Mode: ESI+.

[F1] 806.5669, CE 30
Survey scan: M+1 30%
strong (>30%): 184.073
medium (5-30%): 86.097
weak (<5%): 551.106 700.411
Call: Fragments are those of a phosphatidylcholine. Mass fits PC 38:6, C46H80NO8P, as [M+H]+. RT 9.9 min.
Assigned peaks: 86.097 C5H12N+ | 184.073 C5H15NO4P+

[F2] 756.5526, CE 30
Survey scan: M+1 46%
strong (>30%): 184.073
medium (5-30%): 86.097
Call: Level 3: PC 34:3 | C42H78NO8P | [M+H]+. Only the total of carbons and double bonds is known. RT 10.0 min.
Assigned peaks: 86.097 C5H12N+ | 184.073 C5H15NO4P+

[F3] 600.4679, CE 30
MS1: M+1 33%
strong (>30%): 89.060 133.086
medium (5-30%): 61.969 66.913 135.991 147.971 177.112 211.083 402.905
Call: Polidocanol, CCCCCCCCCCCCOCCOCCOCCOCCOCCOCCOCCOCCOCCO or a close isomer (C30H62O10, [M+NH4]+). Likely class: Organooxygen compounds. (p = 0.95). RT 10.4 min.
Assigned peaks: 89.060 C4H9O2+ | 133.086 C6H13O3+ | 177.112 C8H17O4+
Candidates for C30H62O10 [M+NH4]+, with the chance of each: Polidocanol, CCCCCCCCCCCCOCCOCCOCCOCCOCCOCCOCCOCCOCCO: 0.43 | something else: 0.57

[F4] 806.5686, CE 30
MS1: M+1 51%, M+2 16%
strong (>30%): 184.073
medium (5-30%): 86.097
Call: [M+H]+ of PC 38:6, C46H80NO8P (rule-based lipid annotation). RT 10.2 min.
Assigned peaks: 86.097 C5H12N+ | 184.073 C5H15NO4P+

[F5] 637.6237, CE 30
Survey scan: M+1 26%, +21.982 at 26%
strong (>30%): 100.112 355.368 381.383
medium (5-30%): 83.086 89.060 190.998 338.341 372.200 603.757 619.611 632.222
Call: Likely formula C40H80N2O3 ([M+H]+, ion C40H81N2O3+). (p = 0.94). RT 9.9 min.
Assigned peaks: 83.086 C6H11+ | 100.112 C6H14N+ | 338.341 C22H44NO+ | 355.368 C22H47N2O+

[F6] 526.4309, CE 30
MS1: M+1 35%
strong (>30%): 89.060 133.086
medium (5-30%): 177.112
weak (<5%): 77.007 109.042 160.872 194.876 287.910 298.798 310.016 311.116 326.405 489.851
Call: Likely formula C27H56O8 ([M+NH4]+, ion C27H60NO8+). Likely class: Organooxygen compounds. (p = 0.94). RT 10.1 min.
Candidates for C27H56O8 [M+NH4]+, with the chance of each: CCCCCCCCCCCCCOCCOCCOCCOCCOCCOCCOCCO: 0.19 | CCCCCCCCCCCC(C)OCCOCCOCCOCCOCCOCCOCCO (in silico): 0.10 | something else: 0.71

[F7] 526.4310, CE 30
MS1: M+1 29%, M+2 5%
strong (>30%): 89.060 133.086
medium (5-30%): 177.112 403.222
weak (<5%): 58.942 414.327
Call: Likely formula C27H56O8 ([M+NH4]+, ion C27H60NO8+). (p = 0.95). RT 10.3 min.
Candidates for C27H56O8 [M+NH4]+, with the chance of each: CCCCCCCCCCCCCOCCOCCOCCOCCOCCOCCOCCO: 0.19 | CCCCCCCCCCCC(C)OCCOCCOCCOCCOCCOCCOCCO (in silico): 0.10 | something else: 0.71

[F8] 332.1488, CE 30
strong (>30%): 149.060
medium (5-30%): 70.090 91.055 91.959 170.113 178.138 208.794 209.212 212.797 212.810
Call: Composition C18H22NO5+; not identified further. (p = 0.91). RT 10.2 min.
Assigned peaks: 91.055 C7H7+ | 149.060 C9H9O2+

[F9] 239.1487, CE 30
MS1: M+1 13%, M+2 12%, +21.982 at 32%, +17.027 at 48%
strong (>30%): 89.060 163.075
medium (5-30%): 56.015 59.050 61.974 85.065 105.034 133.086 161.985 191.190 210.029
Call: Composition C10H23O6+; not identified further. Likely class: Organooxygen compounds. May be an in-source fragment. (p = 1.00). RT 10.2 min.
Assigned peaks: 59.050 C3H7O+ | 85.065 C5H9O+ | 89.060 C4H9O2+ | 105.034 C7H5O+ | 133.086 C6H13O3+

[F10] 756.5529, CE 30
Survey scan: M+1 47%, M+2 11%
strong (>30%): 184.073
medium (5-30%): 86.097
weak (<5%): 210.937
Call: Lipid: PC 34:3 (C42H78NO8P, [M+H]+). RT 10.3 min.
Assigned peaks: 86.097 C5H12N+ | 184.073 C5H15NO4P+

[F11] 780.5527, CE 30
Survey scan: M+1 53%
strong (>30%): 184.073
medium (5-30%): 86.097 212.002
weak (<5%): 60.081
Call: Lipid: PC 36:5 (C44H78NO8P, [M+H]+). RT 10.0 min.
Assigned peaks: 86.097 C5H12N+ | 184.073 C5H15NO4P+

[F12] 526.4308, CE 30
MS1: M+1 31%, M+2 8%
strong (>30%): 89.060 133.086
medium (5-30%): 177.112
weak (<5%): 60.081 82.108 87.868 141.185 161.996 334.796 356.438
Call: Likely formula C27H56O8 ([M+NH4]+, ion C27H60NO8+). (p = 0.94). RT 10.5 min.
Candidates for C27H56O8 [M+NH4]+, with the chance of each: CCCCCCCCCCCCCOCCOCCOCCOCCOCCOCCOCCO: 0.19 | CCCCCCCCCCCC(C)OCCOCCOCCOCCOCCOCCOCCO (in silico): 0.10 | something else: 0.71

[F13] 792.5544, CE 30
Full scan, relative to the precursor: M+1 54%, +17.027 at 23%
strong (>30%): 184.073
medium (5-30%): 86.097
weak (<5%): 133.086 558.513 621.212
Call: The ion is best explained as C45H79NO8P+. RT 10.0 min.
Assigned peaks: 86.097 C5H12N+ | 184.073 C5H15NO4P+

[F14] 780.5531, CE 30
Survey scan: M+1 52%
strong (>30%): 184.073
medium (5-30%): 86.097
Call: Likely formula C44H78NO8P ([M+H]+, ion C44H79NO8P+). Likely class: Glycerophospholipids. (p = 1.00). RT 10.4 min.
Assigned peaks: 86.097 C5H12N+ | 184.073 C5H15NO4P+

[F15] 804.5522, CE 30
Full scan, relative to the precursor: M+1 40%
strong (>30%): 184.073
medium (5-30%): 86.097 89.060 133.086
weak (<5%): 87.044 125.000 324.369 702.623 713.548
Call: PC 38:7, C46H78NO8P, [M+H]+; phosphatidylcholine by its class-specific fragments. Sum composition; the individual chains are not resolved. RT 9.9 min.
Assigned peaks: 86.097 C5H12N+ | 184.073 C5H15NO4P+

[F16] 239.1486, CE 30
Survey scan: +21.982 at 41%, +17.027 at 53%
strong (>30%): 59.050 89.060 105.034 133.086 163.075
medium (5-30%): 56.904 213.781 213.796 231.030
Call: Composition C10H23O6+; not identified further. May be an in-source fragment. (p = 0.97). RT 10.0 min.
Assigned peaks: 59.050 C3H7O+ | 89.060 C4H9O2+ | 105.034 C7H5O+ | 133.086 C6H13O3+

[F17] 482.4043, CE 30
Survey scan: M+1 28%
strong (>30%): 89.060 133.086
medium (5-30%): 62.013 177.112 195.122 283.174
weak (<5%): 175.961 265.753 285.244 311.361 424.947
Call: Likely formula C25H52O7 ([M+NH4]+, ion C25H56NO7+). (p = 0.91). RT 9.9 min.
Candidates for C25H52O7 [M+NH4]+, with the chance of each: CCCCCCCCCCCCCOCCOCCOCCOCCOCCOCCO: 0.28 | CCCCCCCCCCCC(C)OCCOCCOCCOCCOCCOCCO (in silico): 0.06 | something else: 0.66

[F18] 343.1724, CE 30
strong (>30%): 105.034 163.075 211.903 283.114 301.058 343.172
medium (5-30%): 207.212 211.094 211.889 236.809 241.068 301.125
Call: Not annotated. RT 9.9 min.

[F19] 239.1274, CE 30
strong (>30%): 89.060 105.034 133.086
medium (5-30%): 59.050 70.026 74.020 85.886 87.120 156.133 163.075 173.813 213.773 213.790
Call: Likely formula C13H18O4 ([M+H]+, ion C13H19O4+). Likely class: Benzene and substituted derivatives. (p = 0.92). RT 10.1 min.
Assigned peaks: 59.050 C3H7O+ | 89.060 C4H9O2+ | 105.034 C7H5O+ | 133.086 C6H13O3+ | 163.075 C10H11O2+ loss of C3H8O2

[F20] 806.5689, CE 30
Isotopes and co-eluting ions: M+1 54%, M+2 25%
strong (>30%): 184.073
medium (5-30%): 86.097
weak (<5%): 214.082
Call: PC 38:6, C46H80NO8P, [M+H]+; phosphatidylcholine by its class-specific fragments. Sum composition; the individual chains are not resolved. RT 10.4 min.
Assigned peaks: 86.097 C5H12N+ | 184.073 C5H15NO4P+

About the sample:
Instrument: Thermo Q Exactive HF-X Orbitrap
Preparation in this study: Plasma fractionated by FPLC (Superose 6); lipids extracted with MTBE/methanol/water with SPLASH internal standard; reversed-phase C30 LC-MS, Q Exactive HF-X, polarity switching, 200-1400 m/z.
Study design: Lipidomics of plasma lipoprotein fractions separated by size exclusion chromatography from transgenic mice carrying human PNPLA3 I148M or wild-type PNPLA3. The aim is to compare triglyceride abundance across VLDL fractions to assess VLDL secretion differences.
Run type: pooled QC
Method: reversed phase C30, polarity switching
This injection: sample source: Plasma VLDL Fraction; chromatography: Reversed phase; Thermo Accucore C30 (150 x 2.1 mm, 2.6 µm)
Dataset: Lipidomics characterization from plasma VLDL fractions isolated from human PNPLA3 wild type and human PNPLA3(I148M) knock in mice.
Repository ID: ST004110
